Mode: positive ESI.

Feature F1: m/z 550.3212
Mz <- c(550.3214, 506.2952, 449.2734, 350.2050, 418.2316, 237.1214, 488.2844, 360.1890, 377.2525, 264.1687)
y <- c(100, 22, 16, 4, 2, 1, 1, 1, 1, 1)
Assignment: Ion C25H45N5NaO7+, likely [M+Na]+ of C25H45N5O7; structure open. It comes off at 5.3 min.
Peak formulas, by exact mass: 550.3214 = C25H45N5NaO7+ precursor; 506.2952 = C23H41N5NaO6+ loss of C2H4O; 488.2844 = C23H39N5NaO5+ loss of C2H6O2; 350.2050 = C13H28N5O6+; 237.1214 = C10H18N2NaO3+

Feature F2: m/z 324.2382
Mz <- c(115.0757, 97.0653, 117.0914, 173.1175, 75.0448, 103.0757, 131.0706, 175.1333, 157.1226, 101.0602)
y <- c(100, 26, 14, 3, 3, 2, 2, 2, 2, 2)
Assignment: Ion C15H34NO6+, likely [M+NH4]+ of C15H30O6; structure open. It comes off at 5.5 min.
Peak formulas, by exact mass: 117.0914 = C6H13O2+; 115.0757 = C6H11O2+; 97.0653 = C6H9O+

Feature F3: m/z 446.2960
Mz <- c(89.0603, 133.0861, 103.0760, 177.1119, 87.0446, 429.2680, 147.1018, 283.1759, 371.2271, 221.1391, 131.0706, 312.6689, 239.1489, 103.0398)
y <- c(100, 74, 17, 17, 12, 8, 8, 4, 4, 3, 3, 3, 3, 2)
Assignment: Ion C19H44NO10+, likely [M+NH4]+ of C19H40O10; structure open. Likely class: Organooxygen compounds. It comes off at 4.3 min.
Peak formulas, by exact mass: 283.1759 = C12H27O7+; 177.1119 = C8H17O4+; 147.1018 = C7H15O3+; 133.0861 = C6H13O3+; 103.0760 = C5H11O2+; 89.0603 = C4H9O2+; 87.0446 = C4H7O2+
Candidates for C19H40O10 [M+NH4]+, with the chance of each: CC(O)COCCOCCOCCOCCOCCOCCOCCOCCO (0.27); CC(CO)OCCOCCOCCOCCOCCOCCOCCOCCO (in silico) (0.09); nonaethylene glycol monomethyl ether, COCCOCCOCCOCCOCCOCCOCCOCCOCCO (0.07); OCCCOCCOCCOCCOCCOCCOCCOCCOCCO (in silico) (0.04); not listed (0.53)

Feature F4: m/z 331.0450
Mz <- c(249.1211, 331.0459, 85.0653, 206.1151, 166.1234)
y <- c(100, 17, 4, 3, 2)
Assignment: No annotation. It comes off at 4.9 min.

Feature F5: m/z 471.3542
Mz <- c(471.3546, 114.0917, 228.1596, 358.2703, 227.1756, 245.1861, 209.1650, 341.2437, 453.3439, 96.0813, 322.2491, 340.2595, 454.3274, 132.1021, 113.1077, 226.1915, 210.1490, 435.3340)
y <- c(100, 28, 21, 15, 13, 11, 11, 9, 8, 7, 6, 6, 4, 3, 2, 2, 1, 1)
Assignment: Composition C24H47N4O5+; not identified further. Likely class: Fatty Acyls. It comes off at 4.0 min.
Peak formulas, by exact mass: 471.3546 = C24H47N4O5+ precursor; 453.3439 = C24H45N4O4+ loss of H2O; 435.3340 = C24H43N4O3+ loss of 2 H2O; 358.2703 = C18H36N3O4+; 341.2437 = C18H33N2O4+; 340.2595 = C18H34N3O3+; 322.2491 = C18H32N3O2+; 245.1861 = C12H25N2O3+; 228.1596 = C12H22NO3+; 227.1756 = C12H23N2O2+; 226.1915 = C12H24N3O+; 210.1490 = C12H20NO2+; 209.1650 = C12H21N2O+; 132.1021 = C6H14NO2+; 114.0917 = C6H12NO+; 113.1077 = C6H13N2+; 96.0813 = C6H10N+

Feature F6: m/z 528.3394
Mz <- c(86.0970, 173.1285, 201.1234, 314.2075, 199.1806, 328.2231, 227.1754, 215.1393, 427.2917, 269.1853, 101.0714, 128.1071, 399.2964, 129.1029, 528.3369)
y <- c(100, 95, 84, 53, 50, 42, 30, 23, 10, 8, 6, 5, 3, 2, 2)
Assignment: Ion C25H46N5O7+, likely [M+H]+ of C25H45N5O7; structure open. Likely class: Carboxylic acids and derivatives. It comes off at 5.3 min.
Peak formulas, by exact mass: 528.3369 = C25H46N5O7+ precursor; 427.2917 = C21H39N4O5+; 328.2231 = C16H30N3O4+; 314.2075 = C15H28N3O4+; 227.1754 = C12H23N2O2+; 215.1393 = C10H19N2O3+; 201.1234 = C9H17N2O3+; 199.1806 = C11H23N2O+; 173.1285 = C8H17N2O2+; 128.1071 = C7H14NO+; 101.0714 = C4H9N2O+; 86.0970 = C5H12N+

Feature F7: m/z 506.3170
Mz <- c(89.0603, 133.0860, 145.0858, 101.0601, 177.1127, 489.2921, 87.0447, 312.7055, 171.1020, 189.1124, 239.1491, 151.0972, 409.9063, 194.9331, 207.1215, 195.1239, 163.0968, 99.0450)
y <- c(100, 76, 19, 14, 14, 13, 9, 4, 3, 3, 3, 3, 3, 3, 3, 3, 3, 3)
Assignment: Ion C21H48NO12+, likely [M+NH4]+ of C21H44O12; structure open. It comes off at 3.8 min.
Peak formulas, by exact mass: 489.2921 = C21H45O12+ loss of NH3; 177.1127 = C8H17O4+; 145.0858 = C7H13O3+; 133.0860 = C6H13O3+; 101.0601 = C5H9O2+; 89.0603 = C4H9O2+; 87.0447 = C4H7O2+
Candidates for C21H44O12 [M+NH4]+, with the chance of each: OCCOCCOCCOCCOCCOCC(O)COCCOCCOCCOCCO (in silico) (0.06); OCCOCCOCCOCCOCCOCCOCC(O)COCCOCCOCCO (in silico) (0.06); not listed (0.88)

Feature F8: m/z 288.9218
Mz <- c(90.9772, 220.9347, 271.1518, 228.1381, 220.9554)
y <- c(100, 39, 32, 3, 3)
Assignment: Unassigned. It comes off at 4.2 min.

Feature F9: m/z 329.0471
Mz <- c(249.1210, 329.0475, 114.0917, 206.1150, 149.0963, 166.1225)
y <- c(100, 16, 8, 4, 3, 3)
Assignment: Not annotated. It comes off at 5.4 min.

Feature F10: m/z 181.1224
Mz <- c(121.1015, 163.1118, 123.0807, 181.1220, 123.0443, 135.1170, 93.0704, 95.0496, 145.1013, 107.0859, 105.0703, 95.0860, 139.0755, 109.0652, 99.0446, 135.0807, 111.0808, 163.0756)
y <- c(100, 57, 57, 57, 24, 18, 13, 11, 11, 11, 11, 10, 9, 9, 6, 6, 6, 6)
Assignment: Composition C11H17O2+; not identified further. It comes off at 5.5 min.
Peak formulas, by exact mass: 181.1220 = C11H17O2+ precursor; 163.1118 = C11H15O+ loss of H2O; 145.1013 = C11H13+ loss of 2 H2O; 139.0755 = C8H11O2+ loss of C3H6; 135.1170 = C10H15+ loss of CH2O2; 135.0807 = C9H11O+ loss of C2H6O; 123.0807 = C8H11O+ loss of C3H6O; 123.0443 = C7H7O2+ loss of C4H10; 121.1015 = C9H13+ loss of C2H4O2; 111.0808 = C7H11O+ loss of C4H6O; 109.0652 = C7H9O+ loss of C4H8O; 107.0859 = C8H11+ loss of C3H6O2; 105.0703 = C8H9+ loss of C3H8O2; 99.0446 = C5H7O2+ loss of C6H10; 95.0860 = C7H11+ loss of C4H6O2; 95.0496 = C6H7O+ loss of C5H10O; 93.0704 = C7H9+ loss of C4H8O2

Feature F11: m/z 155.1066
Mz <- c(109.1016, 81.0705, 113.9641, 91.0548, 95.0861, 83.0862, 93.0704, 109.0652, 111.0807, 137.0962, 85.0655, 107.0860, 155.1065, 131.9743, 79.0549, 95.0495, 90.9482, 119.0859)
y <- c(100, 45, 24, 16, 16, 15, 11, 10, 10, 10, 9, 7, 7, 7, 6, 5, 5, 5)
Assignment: Composition C9H15O2+; not identified further. It comes off at 4.2 min.
Peak formulas, by exact mass: 155.1065 = C9H15O2+ precursor; 137.0962 = C9H13O+ loss of H2O; 119.0859 = C9H11+ loss of 2 H2O; 111.0807 = C7H11O+ loss of C2H4O; 109.1016 = C8H13+ loss of CH2O2; 109.0652 = C7H9O+ loss of C2H6O; 107.0860 = C8H11+ loss of CH4O2; 95.0861 = C7H11+ loss of C2H4O2; 95.0495 = C6H7O+ loss of C3H8O; 93.0704 = C7H9+ loss of C2H6O2; 91.0548 = C7H7+ loss of C2H8O2; 85.0655 = C5H9O+ loss of C4H6O; 83.0862 = C6H11+ loss of C3H4O2; 81.0705 = C6H9+ loss of C3H6O2; 79.0549 = C6H7+ loss of C3H8O2

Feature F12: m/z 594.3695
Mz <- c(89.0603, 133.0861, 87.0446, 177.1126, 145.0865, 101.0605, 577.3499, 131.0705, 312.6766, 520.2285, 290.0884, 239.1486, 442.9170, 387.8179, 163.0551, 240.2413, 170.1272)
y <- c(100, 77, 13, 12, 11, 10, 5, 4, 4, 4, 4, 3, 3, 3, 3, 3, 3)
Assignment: Ion C25H56NO14+, likely [M+NH4]+ of C25H52O14; structure open. Likely class: Glycerolipids. It comes off at 4.2 min.
Peak formulas, by exact mass: 177.1126 = C8H17O4+; 145.0865 = C7H13O3+; 133.0861 = C6H13O3+; 131.0705 = C6H11O3+; 101.0605 = C5H9O2+; 89.0603 = C4H9O2+; 87.0446 = C4H7O2+
Candidates for C25H52O14 [M+NH4]+, with the chance of each: OCCOCCOCCOCCOCCOCCOCC(O)COCCOCCOCCOCCOCCO (in silico) (0.07); OCCOCCOCCOCCOCCOCCOCCOCCOCCOCCOCCOCC(O)CO (in silico) (0.05); COC(O)COCCOCCOCCOCCOCCOCCOCCOCCOCCOCCOCCO (0.04); OCCOCCOCCOCCOCCOCCOCCOCC(O)COCCOCCOCCOCCO (in silico) (0.03); not listed (0.81)

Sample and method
Mass spectrometer: Q Exactive
Run details: run type: blank
Data set: Hawaii SMART and MBHUI coastal survey by LC-MS/MS
Tags: DOM, Hawaii, Non-targeted LC-MS/MS
